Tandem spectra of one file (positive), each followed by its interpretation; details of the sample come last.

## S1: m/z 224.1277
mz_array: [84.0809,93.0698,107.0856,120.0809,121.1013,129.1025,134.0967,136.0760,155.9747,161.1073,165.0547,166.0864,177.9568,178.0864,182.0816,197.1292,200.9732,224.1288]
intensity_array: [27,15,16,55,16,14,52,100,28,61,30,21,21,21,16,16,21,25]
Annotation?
Composition C12H18NO3+; not identified further. Retention time: 80 s.
Peak formulas, by exact mass: 224.1288: C12H18NO3+ (precursor) | 182.0816: C9H12NO3+ | 178.0864: C10H12NO2+ | 166.0864: C9H12NO2+ | 165.0547: C9H9O3+ | 136.0760: C8H10NO+ | 134.0967: C9H12N+ | 121.1013: C9H13+ | 120.0809: C8H10N+ | 107.0856: C8H11+ | 93.0698: C7H9+ | 84.0809: C5H10N+

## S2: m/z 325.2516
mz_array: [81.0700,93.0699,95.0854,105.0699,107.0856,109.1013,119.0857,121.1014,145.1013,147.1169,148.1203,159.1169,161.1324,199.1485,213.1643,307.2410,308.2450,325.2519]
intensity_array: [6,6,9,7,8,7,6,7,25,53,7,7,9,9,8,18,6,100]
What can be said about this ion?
Composition C23H33O+; not identified further. Retention time: 294 s.
Peak formulas, by exact mass: 325.2519: C23H33O+ (precursor) | 307.2410: C23H31+ | 213.1643: C16H21+ | 199.1485: C15H19+ | 161.1324: C12H17+ | 159.1169: C12H15+ | 147.1169: C11H15+ | 145.1013: C11H13+ | 121.1014: C9H13+ | 119.0857: C9H11+ | 109.1013: C8H13+ | 107.0856: C8H11+ | 105.0699: C8H9+ | 95.0854: C7H11+ | 93.0699: C7H9+ | 81.0700: C6H9+

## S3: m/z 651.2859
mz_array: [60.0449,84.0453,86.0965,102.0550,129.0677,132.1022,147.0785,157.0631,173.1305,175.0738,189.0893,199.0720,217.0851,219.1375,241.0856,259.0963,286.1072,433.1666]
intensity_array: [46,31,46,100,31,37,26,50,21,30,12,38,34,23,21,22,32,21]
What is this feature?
Ion C25H43N6O14+, likely [M+H]+ of C25H42N6O14; structure open. Retention time: 90 s.
Peak formulas, by exact mass: 241.0856: C15H13O3+ | 219.1375: C14H19O2+ | 217.0851: C13H13O3+ | 189.0893: C8H9N6+ | 157.0631: C9H7N3+• | 147.0785: C8H9N3+• | 132.1022: C6H14NO2+ | 102.0550: C4H8NO2+ | 86.0965: C5H12N+ | 84.0453: C4H6NO+ | 60.0449: C2H6NO+

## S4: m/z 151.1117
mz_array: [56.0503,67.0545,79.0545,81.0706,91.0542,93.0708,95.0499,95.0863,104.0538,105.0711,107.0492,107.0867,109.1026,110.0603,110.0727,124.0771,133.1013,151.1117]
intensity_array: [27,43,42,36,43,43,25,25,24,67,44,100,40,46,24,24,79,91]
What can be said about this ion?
Composition C10H15O+; not identified further. Retention time: 166 s.
Peak formulas, by exact mass: 151.1117: C10H15O+ (precursor) | 133.1013: C10H13+ | 107.0867: C8H11+ | 107.0492: C7H7O+ | 105.0711: C8H9+ | 95.0863: C7H11+ | 95.0499: C6H7O+ | 93.0708: C7H9+ | 91.0542: C7H7+ | 81.0706: C6H9+ | 79.0545: C6H7+ | 67.0545: C5H7+

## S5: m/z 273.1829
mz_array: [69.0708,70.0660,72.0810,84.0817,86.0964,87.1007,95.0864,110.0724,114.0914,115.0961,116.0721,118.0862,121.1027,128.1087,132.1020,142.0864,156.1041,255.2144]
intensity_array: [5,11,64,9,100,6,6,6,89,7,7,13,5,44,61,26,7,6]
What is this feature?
Ion C13H25N2O4+, likely [M+H]+ of C13H24N2O4; structure open. Likely class: Carboxylic acids and derivatives. Retention time: 150 s.
Peak formulas, by exact mass: 142.0864: C7H12NO2+ | 132.1020: C6H14NO2+ | 118.0862: C5H12NO2+ | 114.0914: C6H12NO+ | 95.0864: C7H11+ | 86.0964: C5H12N+ | 84.0817: C5H10N+ | 72.0810: C4H10N+ | 70.0660: C4H8N+ | 69.0708: C5H9+

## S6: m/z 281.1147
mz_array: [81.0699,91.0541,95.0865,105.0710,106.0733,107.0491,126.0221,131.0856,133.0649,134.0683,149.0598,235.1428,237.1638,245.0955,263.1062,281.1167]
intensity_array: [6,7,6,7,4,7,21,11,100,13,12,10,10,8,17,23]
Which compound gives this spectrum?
Tentative composition C18H17O3+. Retention time: 227 s.
Peak formulas, by exact mass: 281.1167: C18H17O3+ (precursor) | 263.1062: C18H15O2+ | 245.0955: C18H13O+ | 149.0598: C9H9O2+ | 133.0649: C9H9O+ | 131.0856: C10H11+ | 107.0491: C7H7O+ | 105.0710: C8H9+ | 95.0865: C7H11+ | 91.0541: C7H7+ | 81.0699: C6H9+

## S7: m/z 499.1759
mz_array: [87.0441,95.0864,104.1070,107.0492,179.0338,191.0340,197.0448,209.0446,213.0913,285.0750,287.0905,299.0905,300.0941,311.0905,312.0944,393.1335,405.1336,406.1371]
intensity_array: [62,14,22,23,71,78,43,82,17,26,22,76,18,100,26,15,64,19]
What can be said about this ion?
Ion C30H27O7+, likely [M+H]+ of C30H26O7; structure open. Likely class: Diarylheptanoids. Retention time: 300 s.
Peak formulas, by exact mass: 405.1336: C24H21O6+ | 393.1335: C23H21O6+ | 311.0905: C18H15O5+ | 299.0905: C17H15O5+ | 287.0905: C16H15O5+ | 285.0750: C16H13O5+ | 213.0913: C14H13O2+ | 209.0446: C10H9O5+ | 197.0448: C9H9O5+ | 191.0340: C10H7O4+ | 179.0338: C9H7O4+ | 107.0492: C7H7O+ | 95.0864: C7H11+ | 87.0441: C4H7O2+

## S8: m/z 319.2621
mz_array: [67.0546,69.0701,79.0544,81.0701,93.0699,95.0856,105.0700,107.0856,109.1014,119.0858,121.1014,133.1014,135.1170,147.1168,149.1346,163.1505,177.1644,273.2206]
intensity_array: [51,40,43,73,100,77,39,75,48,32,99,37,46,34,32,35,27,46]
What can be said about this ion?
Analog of FA 18:4; mass difference +42.0470, +C3H6. 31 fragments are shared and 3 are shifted. Formula C21H34O2, [M+H]+. Most simply C3H6 more (longer chain), position undetermined. The scaffold is a hypothesis. Retention time: 338 s.
Peak formulas, by exact mass: 177.1644: C13H21+ | 147.1168: C11H15+ | 135.1170: C10H15+ | 133.1014: C10H13+ | 121.1014: C9H13+ | 119.0858: C9H11+ | 109.1014: C8H13+ | 107.0856: C8H11+ | 105.0700: C8H9+ | 95.0856: C7H11+ | 93.0699: C7H9+ | 81.0701: C6H9+ | 79.0544: C6H7+ | 69.0701: C5H9+ | 67.0546: C5H7+

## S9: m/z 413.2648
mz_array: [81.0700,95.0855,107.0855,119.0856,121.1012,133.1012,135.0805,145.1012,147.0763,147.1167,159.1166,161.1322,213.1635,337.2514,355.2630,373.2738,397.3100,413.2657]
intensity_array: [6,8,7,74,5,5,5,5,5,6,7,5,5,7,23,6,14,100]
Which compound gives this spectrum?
Ion C24H38NaO4+, likely [M+Na]+ of C24H38O4; structure open. Retention time: 304 s.
Candidates for C24H38O4 [M+Na]+, with the chance of each: Apocholic acid, CC(CCC(=O)O)C1CCC2=C3CCC4CC(O)CCC4(C)C3CC(O)C21C 25% | 6beta-Hydroxy-3-oxo-5beta-cholan-24-oic Acid, CC(CCC(=O)O)C1CCC2C3CC(O)C4CC(=O)CCC4(C)C3CCC12C 6% | 3a,7k-chenodeoxy-cholic-acid, CC(CCC(=O)O)C1CCC2C3C(=O)CC4CC(O)CCC4(C)C3CCC12C 6% | not listed 63%
Peak formulas, by exact mass: 413.2657: C24H38NaO4+ (precursor) | 213.1635: C16H21+ | 161.1322: C12H17+ | 159.1166: C12H15+ | 147.1167: C11H15+ | 145.1012: C11H13+ | 135.0805: C9H11O+ | 133.1012: C10H13+ | 121.1012: C9H13+ | 119.0856: C9H11+ | 107.0855: C8H11+ | 95.0855: C7H11+ | 81.0700: C6H9+

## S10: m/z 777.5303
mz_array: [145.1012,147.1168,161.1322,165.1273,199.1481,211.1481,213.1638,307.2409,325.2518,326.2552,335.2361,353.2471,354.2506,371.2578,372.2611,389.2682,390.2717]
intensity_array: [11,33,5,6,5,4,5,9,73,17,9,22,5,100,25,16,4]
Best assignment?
Composition C48H73O8+; not identified further. Retention time: 293 s.
Peak formulas, by exact mass: 389.2682: C24H37O4+ | 371.2578: C24H35O3+ | 353.2471: C24H33O2+ | 335.2361: C24H31O+ | 325.2518: C23H33O+ | 307.2409: C23H31+ | 213.1638: C16H21+ | 211.1481: C16H19+ | 199.1481: C15H19+ | 165.1273: C11H17O+ | 161.1322: C12H17+ | 147.1168: C11H15+ | 145.1012: C11H13+

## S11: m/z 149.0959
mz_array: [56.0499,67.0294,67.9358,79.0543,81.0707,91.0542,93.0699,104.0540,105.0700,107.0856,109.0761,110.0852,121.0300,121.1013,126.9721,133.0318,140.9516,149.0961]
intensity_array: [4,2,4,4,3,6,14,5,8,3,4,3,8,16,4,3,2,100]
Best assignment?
Composition C10H13O+; not identified further. Retention time: 323 s.
Candidates for C10H12O [M+H]+, with the chance of each: 6a-methyl-1-methylidene-5,6-dihydro-4H-pentalen-2-one, C=C1C(=O)C=C2CCCC12C 5% | 2,3,7,7a-tetrahydro-1H-indene-5-carbaldehyde, O=CC1=CCC2CCCC2=C1 4% | 8-methyltetracyclo[4.3.0.01,3.06,8]nonan-9-one, CC12CC13CCC1CC13C2=O 4% | 3,3a,4,5-tetrahydro-2H-indene-4-carbaldehyde, O=CC1CC=CC2=CCCC21 3% | not listed 84%
Peak formulas, by exact mass: 149.0961: C10H13O+ (precursor) | 121.1013: C9H13+ | 107.0856: C8H11+ | 105.0700: C8H9+ | 93.0699: C7H9+ | 91.0542: C7H7+ | 81.0707: C6H9+ | 79.0543: C6H7+

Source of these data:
Organism: Mus musculus
Mass spectrometer: Q-Exactive
Preparation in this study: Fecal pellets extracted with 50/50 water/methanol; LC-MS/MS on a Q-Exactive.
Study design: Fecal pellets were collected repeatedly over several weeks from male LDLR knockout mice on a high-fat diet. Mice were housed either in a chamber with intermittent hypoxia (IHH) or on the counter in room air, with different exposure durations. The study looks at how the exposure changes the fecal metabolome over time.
Sample metadata: extract: 50/50 water/methanol; setting: On counter; dose: 8 weeks; latitude and longitude as deposited: 32.84 N, 117.26 W; genotype: LDLR knockout; cage: 4; treatment: room air control; time: collection 15; medium: high-fat diet; material: feces
Data set: Mouse Fecal Metabolites
Tags: Mouse, Fecal, Feces
